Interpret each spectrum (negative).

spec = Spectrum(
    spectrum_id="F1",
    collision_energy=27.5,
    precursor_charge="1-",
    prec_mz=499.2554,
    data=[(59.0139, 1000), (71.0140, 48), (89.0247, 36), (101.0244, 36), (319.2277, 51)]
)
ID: Fragments: 319.2277 C20H31O3-, 71.0140 C3H3O2-, 59.0139 C2H3O2-. Ion C25H39O10-; neutral C25H40O10, RDBE 6; structure open.

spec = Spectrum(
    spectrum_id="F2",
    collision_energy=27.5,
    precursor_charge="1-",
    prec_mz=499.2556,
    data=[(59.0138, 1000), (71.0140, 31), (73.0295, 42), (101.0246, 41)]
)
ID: Fragments: 101.0246 C4H5O3-, 73.0295 C3H5O2-, 59.0138 C2H3O2-. Level 4: C25H40O10 | [M-H]-.

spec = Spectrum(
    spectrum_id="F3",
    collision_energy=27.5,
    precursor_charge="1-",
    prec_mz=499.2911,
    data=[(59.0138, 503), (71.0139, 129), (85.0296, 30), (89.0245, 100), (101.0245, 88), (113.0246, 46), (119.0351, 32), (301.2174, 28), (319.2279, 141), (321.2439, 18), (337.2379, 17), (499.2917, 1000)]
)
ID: Fragment formulas: 319.2279 C20H31O3-, 59.0138 C2H3O2-. Likely formula C26H44O9 ([M-H]-, ion C26H43O9-). Likely class: Prenol lipids.

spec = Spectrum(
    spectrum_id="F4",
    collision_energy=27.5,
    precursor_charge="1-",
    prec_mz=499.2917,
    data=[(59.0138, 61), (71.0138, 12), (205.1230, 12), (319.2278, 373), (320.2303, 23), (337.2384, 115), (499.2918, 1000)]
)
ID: Likely formula C26H44O9 ([M-H]-, ion C26H43O9-). Likely class: Prenol lipids.

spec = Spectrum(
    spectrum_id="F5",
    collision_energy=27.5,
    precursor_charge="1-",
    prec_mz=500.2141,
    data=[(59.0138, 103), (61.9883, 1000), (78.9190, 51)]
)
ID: Precursor ion composition C23H34NO11-; no structure assigned.

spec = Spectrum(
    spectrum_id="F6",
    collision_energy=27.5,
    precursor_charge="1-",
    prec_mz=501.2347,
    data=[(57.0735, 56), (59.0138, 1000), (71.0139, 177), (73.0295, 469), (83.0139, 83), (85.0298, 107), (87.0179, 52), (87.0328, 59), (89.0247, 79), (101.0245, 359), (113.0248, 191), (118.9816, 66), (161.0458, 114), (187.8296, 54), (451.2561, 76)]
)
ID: Likely formula C24H38O11 ([M-H]-, ion C24H37O11-). Likely class: Prenol lipids.

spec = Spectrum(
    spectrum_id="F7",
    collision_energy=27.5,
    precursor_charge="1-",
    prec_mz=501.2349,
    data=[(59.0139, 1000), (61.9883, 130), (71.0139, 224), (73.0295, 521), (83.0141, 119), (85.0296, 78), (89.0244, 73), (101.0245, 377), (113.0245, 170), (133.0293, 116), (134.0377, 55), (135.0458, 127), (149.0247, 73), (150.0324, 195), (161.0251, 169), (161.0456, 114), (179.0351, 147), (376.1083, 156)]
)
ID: Ion formula C24H37O11-; adduct and structure open. Likely class: Prenol lipids.

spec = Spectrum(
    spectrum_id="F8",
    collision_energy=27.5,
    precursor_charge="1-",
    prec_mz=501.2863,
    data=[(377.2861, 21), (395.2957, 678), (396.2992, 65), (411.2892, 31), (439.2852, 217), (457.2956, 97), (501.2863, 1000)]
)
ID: Ion formula C29H41O7-; adduct and structure open. Likely class: Prenol lipids.

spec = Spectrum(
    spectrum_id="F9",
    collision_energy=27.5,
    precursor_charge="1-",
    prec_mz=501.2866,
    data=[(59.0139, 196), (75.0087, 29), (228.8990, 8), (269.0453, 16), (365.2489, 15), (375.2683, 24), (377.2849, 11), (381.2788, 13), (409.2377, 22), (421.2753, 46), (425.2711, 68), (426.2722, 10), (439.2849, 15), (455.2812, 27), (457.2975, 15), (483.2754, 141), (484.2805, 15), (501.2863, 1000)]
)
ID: Ion formula C29H41O7-; adduct and structure open.

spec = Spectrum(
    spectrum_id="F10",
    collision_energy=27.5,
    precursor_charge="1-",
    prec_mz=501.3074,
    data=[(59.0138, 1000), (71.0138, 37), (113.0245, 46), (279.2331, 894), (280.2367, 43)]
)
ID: Tentative composition C26H45O9-.

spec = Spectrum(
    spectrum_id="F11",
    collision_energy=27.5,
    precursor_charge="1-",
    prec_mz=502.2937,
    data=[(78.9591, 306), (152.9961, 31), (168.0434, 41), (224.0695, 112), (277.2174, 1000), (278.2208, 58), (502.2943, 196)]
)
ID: Likely formula C25H46NO7P ([M-H]-, ion C25H45NO7P-). Likely class: Glycerophospholipids.
Structure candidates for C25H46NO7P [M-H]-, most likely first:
43% CCC=CCC=CCC=CCCCCCCCC(=O)OCC(O)COP(=O)(O)OCCN(C)C
57% something else

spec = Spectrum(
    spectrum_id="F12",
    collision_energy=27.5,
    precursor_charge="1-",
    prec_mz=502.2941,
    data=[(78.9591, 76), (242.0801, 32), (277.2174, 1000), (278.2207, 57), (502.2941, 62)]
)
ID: Likely formula C25H46NO7P ([M-H]-, ion C25H45NO7P-). Likely class: Glycerophospholipids.
Structure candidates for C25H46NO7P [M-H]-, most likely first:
43% CCC=CCC=CCC=CCCCCCCCC(=O)OCC(O)COP(=O)(O)OCCN(C)C
57% something else

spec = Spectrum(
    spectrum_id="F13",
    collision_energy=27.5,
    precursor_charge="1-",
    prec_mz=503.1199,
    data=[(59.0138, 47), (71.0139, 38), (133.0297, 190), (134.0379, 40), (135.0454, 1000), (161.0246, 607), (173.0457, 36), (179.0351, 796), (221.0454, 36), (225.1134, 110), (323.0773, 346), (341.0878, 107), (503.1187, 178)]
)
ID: Ion formula C24H23O12-; adduct and structure open. Likely class: Cinnamic acids and derivatives.

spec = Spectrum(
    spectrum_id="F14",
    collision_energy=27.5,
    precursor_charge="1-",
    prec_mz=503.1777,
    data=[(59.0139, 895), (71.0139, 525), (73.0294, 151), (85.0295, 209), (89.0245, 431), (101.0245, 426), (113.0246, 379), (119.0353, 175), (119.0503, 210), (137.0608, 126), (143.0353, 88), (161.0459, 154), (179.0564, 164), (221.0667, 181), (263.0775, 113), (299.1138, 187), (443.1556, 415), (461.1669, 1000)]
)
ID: Ion formula C22H31O13-; adduct and structure open.

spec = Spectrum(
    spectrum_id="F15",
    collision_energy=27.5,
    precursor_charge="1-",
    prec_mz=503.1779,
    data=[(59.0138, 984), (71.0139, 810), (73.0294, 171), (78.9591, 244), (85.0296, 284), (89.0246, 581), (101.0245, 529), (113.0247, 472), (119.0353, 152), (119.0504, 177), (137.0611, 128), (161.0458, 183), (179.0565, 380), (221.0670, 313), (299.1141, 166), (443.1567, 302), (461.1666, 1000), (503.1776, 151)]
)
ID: Fragment formulas: 461.1666 C20H29O12-, 71.0139 C3H3O2-, 59.0138 C2H3O2-. Ion formula C22H31O13-; adduct and structure open.

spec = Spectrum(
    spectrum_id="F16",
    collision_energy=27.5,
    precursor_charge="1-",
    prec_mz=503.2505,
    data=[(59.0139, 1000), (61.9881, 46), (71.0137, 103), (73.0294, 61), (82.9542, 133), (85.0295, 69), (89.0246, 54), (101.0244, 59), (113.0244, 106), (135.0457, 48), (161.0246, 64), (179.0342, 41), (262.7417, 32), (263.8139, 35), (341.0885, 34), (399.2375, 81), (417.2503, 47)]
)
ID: Likely formula C24H40O11 ([M-H]-, ion C24H39O11-). Likely class: Prenol lipids.

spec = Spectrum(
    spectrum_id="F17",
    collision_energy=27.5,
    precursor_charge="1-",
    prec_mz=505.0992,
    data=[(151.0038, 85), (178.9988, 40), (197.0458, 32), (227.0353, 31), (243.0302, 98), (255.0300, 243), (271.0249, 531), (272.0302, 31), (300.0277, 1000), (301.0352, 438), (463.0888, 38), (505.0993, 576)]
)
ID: Neutral formula C23H22O13 ([M-H]-); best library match Quercetin-3-O-glucosyl-6''-acetate, SMILES CC(=O)OCC1OC(Oc2c(-c3ccc(O)c(O)c3)oc3cc(O)cc(O)c3c2=O)C(O)C(O)C1O. Isomers are not excluded. (Phenylpropanoids and polyketides / Flavonoids).

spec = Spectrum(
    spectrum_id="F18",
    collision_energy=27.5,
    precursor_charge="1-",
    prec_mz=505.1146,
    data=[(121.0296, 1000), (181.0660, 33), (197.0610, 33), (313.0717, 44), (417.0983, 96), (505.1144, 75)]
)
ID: Tentative composition C27H21O10-.

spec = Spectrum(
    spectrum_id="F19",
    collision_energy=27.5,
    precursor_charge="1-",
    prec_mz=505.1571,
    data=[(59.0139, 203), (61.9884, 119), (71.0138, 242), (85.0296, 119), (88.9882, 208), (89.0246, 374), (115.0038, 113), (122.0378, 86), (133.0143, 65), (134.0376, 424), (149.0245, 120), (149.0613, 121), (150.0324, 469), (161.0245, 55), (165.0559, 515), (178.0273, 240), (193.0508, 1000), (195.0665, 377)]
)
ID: Ion formula C21H29O14-; adduct and structure open.

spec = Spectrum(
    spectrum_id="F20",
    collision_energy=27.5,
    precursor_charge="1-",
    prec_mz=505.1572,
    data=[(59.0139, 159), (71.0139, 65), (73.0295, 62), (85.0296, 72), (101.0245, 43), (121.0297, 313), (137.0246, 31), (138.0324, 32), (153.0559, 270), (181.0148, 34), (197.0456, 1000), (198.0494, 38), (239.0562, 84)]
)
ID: Likely formula C21H30O14 ([M-H]-, ion C21H29O14-). Likely class: Tannins.

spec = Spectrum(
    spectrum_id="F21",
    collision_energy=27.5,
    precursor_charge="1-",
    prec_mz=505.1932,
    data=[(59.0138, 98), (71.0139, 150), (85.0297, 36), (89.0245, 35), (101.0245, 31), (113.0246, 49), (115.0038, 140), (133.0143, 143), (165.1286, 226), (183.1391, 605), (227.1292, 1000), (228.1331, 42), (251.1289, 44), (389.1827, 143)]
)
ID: Tentative composition C22H33O13-.

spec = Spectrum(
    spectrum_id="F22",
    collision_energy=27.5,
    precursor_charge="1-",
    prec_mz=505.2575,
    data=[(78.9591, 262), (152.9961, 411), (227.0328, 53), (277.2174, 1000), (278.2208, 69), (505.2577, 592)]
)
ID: LPG 18:3, C24H43O9P, [M-H]-; lysophosphatidylglycerol by its class-specific fragments.

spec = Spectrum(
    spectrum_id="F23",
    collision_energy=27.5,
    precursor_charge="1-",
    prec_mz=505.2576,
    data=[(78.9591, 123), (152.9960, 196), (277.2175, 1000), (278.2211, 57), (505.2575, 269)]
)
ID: [M-H]- of LPG 18:3, C24H43O9P (rule-based lipid annotation). The chain is known only by its carbons and double bonds.

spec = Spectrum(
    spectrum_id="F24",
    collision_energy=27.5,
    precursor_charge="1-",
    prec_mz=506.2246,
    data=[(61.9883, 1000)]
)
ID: Formula only (level 4): ion C22H36NO12-; adduct uncertain.

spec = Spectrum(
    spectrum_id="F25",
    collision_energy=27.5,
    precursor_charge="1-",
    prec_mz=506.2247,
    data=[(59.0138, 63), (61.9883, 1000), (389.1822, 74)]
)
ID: Precursor ion composition C22H36NO12-; no structure assigned.

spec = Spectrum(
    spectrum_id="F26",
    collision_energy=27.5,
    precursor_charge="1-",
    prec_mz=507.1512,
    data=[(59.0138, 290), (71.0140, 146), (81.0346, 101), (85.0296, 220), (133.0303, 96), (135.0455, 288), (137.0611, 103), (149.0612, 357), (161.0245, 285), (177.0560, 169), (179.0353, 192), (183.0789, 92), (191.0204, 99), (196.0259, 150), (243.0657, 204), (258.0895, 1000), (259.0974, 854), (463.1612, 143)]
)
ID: Fragments: 259.0974 C15H15O4-, 149.0612 C9H9O2-, 59.0138 C2H3O2-. Likely formula C24H28O12 ([M-H]-, ion C24H27O12-).

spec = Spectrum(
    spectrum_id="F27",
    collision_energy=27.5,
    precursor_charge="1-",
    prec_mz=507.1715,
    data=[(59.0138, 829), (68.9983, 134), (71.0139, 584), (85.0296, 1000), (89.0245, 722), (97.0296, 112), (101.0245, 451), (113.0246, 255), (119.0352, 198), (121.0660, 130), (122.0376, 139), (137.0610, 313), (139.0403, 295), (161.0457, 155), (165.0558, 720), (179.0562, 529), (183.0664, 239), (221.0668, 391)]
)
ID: Likely formula C21H32O14 ([M-H]-, ion C21H31O14-). Likely class: Organooxygen compounds.

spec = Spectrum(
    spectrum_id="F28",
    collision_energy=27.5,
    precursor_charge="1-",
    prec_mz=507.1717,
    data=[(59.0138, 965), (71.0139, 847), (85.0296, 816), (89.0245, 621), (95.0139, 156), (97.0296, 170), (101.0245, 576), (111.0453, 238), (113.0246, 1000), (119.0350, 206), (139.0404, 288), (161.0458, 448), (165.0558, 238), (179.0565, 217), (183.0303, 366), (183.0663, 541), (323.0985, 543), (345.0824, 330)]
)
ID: Assigned ions: 113.0246 C5H5O3-, 101.0245 C4H5O3-, 89.0245 C3H5O3-, 85.0296 C4H5O2-, 71.0139 C3H3O2-, 59.0138 C2H3O2-. Ion formula C21H31O14-; adduct and structure open. Likely class: Organooxygen compounds.

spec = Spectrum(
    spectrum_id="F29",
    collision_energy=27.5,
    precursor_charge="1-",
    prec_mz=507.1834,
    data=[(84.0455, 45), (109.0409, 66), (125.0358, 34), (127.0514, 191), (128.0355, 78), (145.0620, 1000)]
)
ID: Fragment formulas: 145.0620 C5H9N2O3-, 128.0355 C5H6NO3-, 127.0514 C5H7N2O2-. The ion is best explained as C20H31N2O13-.

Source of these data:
Source given for the study: Leonurus japonicus
Acquired on: Q Exactive
Dataset: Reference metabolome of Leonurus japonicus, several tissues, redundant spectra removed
